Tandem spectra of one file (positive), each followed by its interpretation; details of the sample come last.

{"spectrum": "S1", "parent_mz": 673.5875, "charge_state": "1+", "peaks": [[305.2451, 100, "C18H34NaO2+"], [673.5894, 89, "precursor"], [369.3517, 34, "C27H45+"], [161.1324, 10, "C12H17+"], [147.1170, 8, "C11H15+"], [135.1168, 5, "C10H15+"], [149.1327, 5, "C11H17+"], [109.1009, 5, "C8H13+"], [175.1481, 4, "C13H19+"], [95.0853, 4], [215.1800, 4], [243.2105, 4]]}
Assignment: Ion C45H78NaO2+, likely [M+Na]+ of C45H78O2; structure open. (p = 0.97). Retention 29.1 min.

{"spectrum": "S2", "parent_mz": 876.7983, "charge_state": "1+", "peaks": [[577.5184, 100, "C37H69O4+"], [603.5339, 55, "C39H71O4+"], [265.2527, 16, "C18H33O+"], [95.0854, 12, "C7H11+"], [109.1011, 8, "C8H13+"], [121.1012, 7, "C9H13+"], [135.1170, 6, "C10H15+"], [579.5275, 6], [247.2424, 6, "C18H31+"], [239.2374, 6, "C16H31O+"], [97.1010, 6, "C7H13+"], [576.5071, 5], [578.5247, 4], [123.1168, 4, "C9H15+"], [602.5214, 4], [111.1170, 3], [575.5046, 3], [339.2893, 3]]}
Assignment: [M+NH4]+ of TG 52:2, C55H102O6 (rule-based lipid annotation). Retention 29.6 min.

{"spectrum": "S3", "parent_mz": 279.1585, "charge_state": "1+", "peaks": [[149.0232, 100, "C8H5O3+"], [279.1570, 5, "precursor"]]}
Assignment: Ion C16H23O4+, likely [M+H]+ of C16H22O4; structure open. (p = 0.95). Retention 30.5 min.
Candidates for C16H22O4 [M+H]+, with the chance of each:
Dibutyl phthalate, CCCCOC(=O)c1ccccc1C(=O)OCCCC (29%)
Octyl hydrogen phthalate, CCCCCCCCOC(=O)c1ccccc1C(=O)O (7%)
Diisobutyl phthalate, CC(C)COC(=O)c1ccccc1C(=O)OCC(C)C (6%)
something else (58%)

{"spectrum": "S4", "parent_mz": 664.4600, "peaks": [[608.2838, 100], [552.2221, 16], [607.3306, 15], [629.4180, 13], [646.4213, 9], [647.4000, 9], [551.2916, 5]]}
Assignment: Unassigned. Retention 32.4 min.

{"spectrum": "S5", "parent_mz": 279.1584, "charge_state": "1+", "peaks": [[149.0233, 100, "C8H5O3+"], [279.1572, 4, "precursor"]]}
Assignment: Ion C16H23O4+, likely [M+H]+ of C16H22O4; structure open. (p = 0.90). Retention 32.7 min.
Candidates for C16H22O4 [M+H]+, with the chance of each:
Dibutyl phthalate, CCCCOC(=O)c1ccccc1C(=O)OCCCC (29%)
Diisobutyl phthalate, CC(C)COC(=O)c1ccccc1C(=O)OCC(C)C (8%)
Octyl hydrogen phthalate, CCCCCCCCOC(=O)c1ccccc1C(=O)O (7%)
something else (56%)

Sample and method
Organism: Homo sapiens
Acquired on: LTQ Velos ETD
Run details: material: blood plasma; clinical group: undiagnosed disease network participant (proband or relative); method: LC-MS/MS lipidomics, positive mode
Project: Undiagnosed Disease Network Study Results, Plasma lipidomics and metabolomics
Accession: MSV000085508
